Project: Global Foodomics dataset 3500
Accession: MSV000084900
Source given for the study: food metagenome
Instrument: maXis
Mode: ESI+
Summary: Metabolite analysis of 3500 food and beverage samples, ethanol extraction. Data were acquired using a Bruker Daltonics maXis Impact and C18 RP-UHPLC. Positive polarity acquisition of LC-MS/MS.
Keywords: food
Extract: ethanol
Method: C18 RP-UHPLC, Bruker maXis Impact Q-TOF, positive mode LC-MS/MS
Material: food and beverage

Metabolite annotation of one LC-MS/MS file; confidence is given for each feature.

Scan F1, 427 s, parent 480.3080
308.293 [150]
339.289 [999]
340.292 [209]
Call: [M+H]+ of LPE 18:1, C23H46NO7P (rule-based lipid annotation).
Annotated peaks: m/z 339.289 C21H39O3+; m/z 308.293 C20H38NO+

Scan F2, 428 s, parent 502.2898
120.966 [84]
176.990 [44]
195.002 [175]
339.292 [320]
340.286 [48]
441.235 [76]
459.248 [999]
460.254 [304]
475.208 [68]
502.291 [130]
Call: [M+Na]+ of LPE 18:1, C23H46NO7P; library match, given at the level the spectrum supports. The chain is known only by its carbons and double bonds. Class: lysophosphatidylethanolamine.
Annotated peaks: m/z 502.291 C23H46NNaO7P+ precursor; m/z 459.248 C21H41NaO7P+; m/z 441.235 C21H39NaO6P+; m/z 195.002 C3H9NaO6P+; m/z 176.990 C3H7NaO5P+

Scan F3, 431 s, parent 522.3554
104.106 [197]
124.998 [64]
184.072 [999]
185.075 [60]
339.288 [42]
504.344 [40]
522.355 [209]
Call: LPC 18:1, C26H52NO7P, [M+H]+; lysophosphatidylcholine by its class-specific fragments. Double-bond position and branching are not determined.
Annotated peaks: m/z 522.355 C26H53NO7P+ precursor; m/z 504.344 C26H51NO6P+; m/z 339.288 C21H39O3+; m/z 184.072 C5H15NO4P+; m/z 124.998 C2H6O4P+; m/z 104.106 C5H14NO+

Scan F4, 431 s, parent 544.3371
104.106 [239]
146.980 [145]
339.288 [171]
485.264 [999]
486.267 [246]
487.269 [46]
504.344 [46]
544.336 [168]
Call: Likely formula C26H52NO7P ([M+Na]+, ion C26H52NNaO7P+). Class: Glycerophospholipids.
Annotated peaks: m/z 544.336 C26H52NNaO7P+ precursor; m/z 485.264 C23H43NaO7P+; m/z 146.980 C2H5NaO4P+; m/z 104.106 C5H14NO+

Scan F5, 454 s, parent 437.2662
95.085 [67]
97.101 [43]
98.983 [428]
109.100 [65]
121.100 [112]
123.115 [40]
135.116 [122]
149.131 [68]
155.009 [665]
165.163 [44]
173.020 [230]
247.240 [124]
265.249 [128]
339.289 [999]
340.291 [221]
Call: C21H41O7P, seen as [M+H]+: LPA 18:1. Class: lysophosphatidic acid.
Annotated peaks: m/z 339.289 C21H39O3+; m/z 265.249 C18H33O+; m/z 247.240 C18H31+; m/z 155.009 C3H8O5P+; m/z 149.131 C11H17+; m/z 135.116 C10H15+; m/z 123.115 C9H15+; m/z 121.100 C9H13+; m/z 109.100 C8H13+; m/z 98.983 H4O4P+; m/z 97.101 C7H13+; m/z 95.085 C7H11+

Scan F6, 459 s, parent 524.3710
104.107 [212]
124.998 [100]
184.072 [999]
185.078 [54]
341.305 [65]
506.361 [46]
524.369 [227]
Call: Lipid: LPC 18:0 (C26H54NO7P, [M+H]+).
Annotated peaks: m/z 524.369 C26H55NO7P+ precursor; m/z 506.361 C26H53NO6P+; m/z 184.072 C5H15NO4P+; m/z 124.998 C2H6O4P+; m/z 104.107 C5H14NO+

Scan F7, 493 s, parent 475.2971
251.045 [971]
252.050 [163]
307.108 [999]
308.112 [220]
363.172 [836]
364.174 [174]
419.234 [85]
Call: Likely formula C28H43O4P ([M+H]+, ion C28H44O4P+). Class: Organic phosphoric acids and derivatives.
Ranked candidates for C28H43O4P [M+H]+: bis(2,4-ditert-butylphenyl) hydrogen phosphate, CC(C)(C)c1ccc(OP(=O)(O)Oc2ccc(C(C)(C)C)cc2C(C)(C)C)c(C(C)(C)C)c1: 0.30; bis(2,6-ditert-butylphenyl) hydrogen phosphate, CC(C)(C)c1cccc(C(C)(C)C)c1OP(=O)(O)Oc1c(C(C)(C)C)cccc1C(C)(C)C: 0.07; CC(C)(C)CC(C)(C)c1ccc(OP(=O)(O)Oc2ccc(C(C)(C)CC(C)(C)C)cc2)cc1: 0.04; bis(3,5-ditert-butylphenyl) hydrogen phosphate, CC(C)(C)c1cc(OP(=O)(O)Oc2cc(C(C)(C)C)cc(C(C)(C)C)c2)cc(C(C)(C)C)c1: 0.03; other: 0.56
Annotated peaks: m/z 419.234 C24H36O4P+; m/z 363.172 C20H28O4P+; m/z 307.108 C16H20O4P+

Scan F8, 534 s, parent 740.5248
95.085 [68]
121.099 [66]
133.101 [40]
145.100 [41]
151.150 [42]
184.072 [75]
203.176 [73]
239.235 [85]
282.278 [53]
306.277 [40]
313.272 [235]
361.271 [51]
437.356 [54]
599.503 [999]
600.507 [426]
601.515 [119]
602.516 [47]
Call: Composition C41H75NO8P+; not identified further. Class: Glycerophospholipids.
Annotated peaks: m/z 601.515 C39H69O4+; m/z 599.503 C39H67O4+; m/z 437.356 C27H49O4+; m/z 361.271 C23H37O3+; m/z 313.272 C19H37O3+; m/z 306.277 C20H36NO+; m/z 282.278 C18H36NO+; m/z 239.235 C16H31O+; m/z 203.176 C15H23+; m/z 184.072 C5H15NO4P+; m/z 145.100 C11H13+; m/z 133.101 C10H13+; m/z 121.099 C9H13+; m/z 95.085 C7H11+

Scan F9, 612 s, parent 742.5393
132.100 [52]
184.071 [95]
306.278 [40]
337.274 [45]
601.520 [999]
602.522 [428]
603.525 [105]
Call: Composition C41H77NO8P+; not identified further. Class: Glycerophospholipids.
Annotated peaks: m/z 601.520 C39H69O4+; m/z 306.278 C20H36NO+; m/z 184.071 C5H15NO4P+; m/z 132.100 C6H14NO2+

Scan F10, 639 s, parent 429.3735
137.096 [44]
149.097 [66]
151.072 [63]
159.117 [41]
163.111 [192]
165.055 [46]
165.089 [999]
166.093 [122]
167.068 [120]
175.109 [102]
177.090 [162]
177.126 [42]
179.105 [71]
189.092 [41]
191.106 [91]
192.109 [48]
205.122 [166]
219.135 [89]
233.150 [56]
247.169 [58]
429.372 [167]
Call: Composition C29H49O2+; not identified further. Class: Prenol lipids.
Ranked candidates: Cc1c(C)c2c(c(C)c1O)C=CC(C)(CCCC(C)CCCC(C)CCCC(C)C)O2 as [M+H]+: 0.12; Tocopherylquinone, CC1=C(C)C(=O)C(CCC(C)(O)CCCC(C)CCCC(C)CCCC(C)C)=C(C)C1=O as [M+H-H2O]+: 0.09; Cc1c(C)c2c(c(C)c1O)CCC(C)(CCCC(C)CCCC(C)CCCC(C)(C)O)O2 as [M+H-H2O]+: 0.04; 13-hydroxy-alpha-tocopherol, Cc1c(C)c2c(c(C)c1O)CCC(C)(CCCC(C)CCCC(C)CCCC(C)CO)O2 as [M+H-H2O]+: 0.03; other: 0.72
Annotated peaks: m/z 429.372 C29H49O2+ precursor; m/z 247.169 C16H23O2+; m/z 233.150 C15H21O2+; m/z 219.135 C14H19O2+; m/z 205.122 C13H17O2+; m/z 191.106 C12H15O2+; m/z 179.105 C11H15O2+; m/z 177.126 C12H17O+; m/z 177.090 C11H13O2+; m/z 175.109 C12H15O+; m/z 165.089 C10H13O2+; m/z 163.111 C11H15O+; m/z 159.117 C12H15+; m/z 149.097 C10H13O+; m/z 137.096 C9H13O+

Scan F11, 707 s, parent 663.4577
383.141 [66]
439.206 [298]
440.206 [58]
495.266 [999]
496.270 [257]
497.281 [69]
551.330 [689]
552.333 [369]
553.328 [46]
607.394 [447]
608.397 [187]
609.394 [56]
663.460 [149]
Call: C42H63O4P, seen as [M+H]+. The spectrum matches Tris(2,4-di-tert-butylphenyl)phosphate, CC(C)(C)c1ccc(OP(=O)(Oc2ccc(C(C)(C)C)cc2C(C)(C)C)Oc2ccc(C(C)(C)C)cc2C(C)(C)C)c(C(C)(C)C)c1 (MSI level 2). Compound class: Organic acids and derivatives / Organic phosphoric acids and derivatives.
Annotated peaks: m/z 495.266 C30H40O4P+; m/z 383.141 C22H24O4P+

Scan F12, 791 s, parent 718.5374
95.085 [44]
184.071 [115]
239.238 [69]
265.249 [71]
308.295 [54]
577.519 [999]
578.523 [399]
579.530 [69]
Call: Composition C39H77NO8P+; not identified further. Class: Glycerophospholipids.
Annotated peaks: m/z 579.530 C37H71O4+; m/z 577.519 C37H69O4+; m/z 308.295 C20H38NO+; m/z 265.249 C18H33O+; m/z 184.071 C5H15NO4P+; m/z 95.085 C7H11+
